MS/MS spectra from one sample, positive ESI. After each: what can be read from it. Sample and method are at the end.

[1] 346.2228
peak_mz=99.0440, height=548, annotation=C5H7O2+
peak_mz=123.0804, height=278
peak_mz=125.0960, height=424, annotation=C8H13O+
peak_mz=143.0702, height=673, annotation=C7H11O3+
peak_mz=153.0909, height=299, annotation=C9H13O2+ loss of C8H19NO4
peak_mz=181.1221, height=242, annotation=C11H17O2+ loss of C6H15NO4
peak_mz=253.1434, height=249, annotation=C14H21O4+ loss of C3H11NO2
peak_mz=279.1591, height=342, annotation=C16H23O4+ loss of CH9NO2
peak_mz=293.1754, height=400, annotation=C17H25O4+ loss of 2 H2O + NH3
peak_mz=311.1851, height=1000, annotation=C17H27O5+ loss of H2O + NH3
Result: Likely formula C17H28O6 ([M+NH4]+, ion C17H32NO6+). Confidence 0.99. Eluted at 6.7 min.

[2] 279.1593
peak_mz=99.0440, height=487, annotation=C5H7O2+ loss of C11H16O2
peak_mz=109.0648, height=416, annotation=C7H9O+ loss of C9H14O3
peak_mz=123.0804, height=376
peak_mz=133.1011, height=339
peak_mz=157.1012, height=322, annotation=C12H13+ loss of C4H10O4
peak_mz=159.1168, height=410, annotation=C12H15+ loss of C4H8O4
peak_mz=201.1273, height=382, annotation=C14H17O+ loss of C2H6O3
peak_mz=243.1380, height=480, annotation=C16H19O2+ loss of 2 H2O
peak_mz=261.1485, height=1000, annotation=C16H21O3+ loss of H2O
peak_mz=279.1578, height=968, annotation=C16H23O4+ precursor
Result: The ion is C16H23O4+. Confidence 1.00. Co-elutes with scan 1, which gives this ion as a fragment: possibly formed in the source. Eluted at 6.7 min.

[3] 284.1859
peak_mz=93.0699, height=43, annotation=C7H9+ loss of C8H17NO4
peak_mz=123.0803, height=57
peak_mz=125.0596, height=62
peak_mz=137.0960, height=53, annotation=C9H13O+ loss of C6H13NO3
peak_mz=165.0909, height=283
peak_mz=183.1014, height=1000, annotation=C10H15O3+ loss of C5H11NO
peak_mz=191.1064, height=60, annotation=C12H15O2+ loss of C3H11NO2
peak_mz=231.1379, height=39
peak_mz=249.1485, height=85, annotation=C15H21O3+ loss of H2O + NH3
peak_mz=267.1590, height=125, annotation=C15H23O4+ loss of NH3
Result: Likely formula C15H22O4 ([M+NH4]+, ion C15H26NO4+). Confidence 0.85. Eluted at 6.7 min.

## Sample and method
Source given for the study: environmental samples
Instrument: Q Exactive
Preparation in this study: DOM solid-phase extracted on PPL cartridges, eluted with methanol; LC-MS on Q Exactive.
Extract: PPL solid-phase extraction, methanol
Setting: water depth 150 m
Material: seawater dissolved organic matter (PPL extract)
Project: DOM - Patagonia Fjord
MassIVE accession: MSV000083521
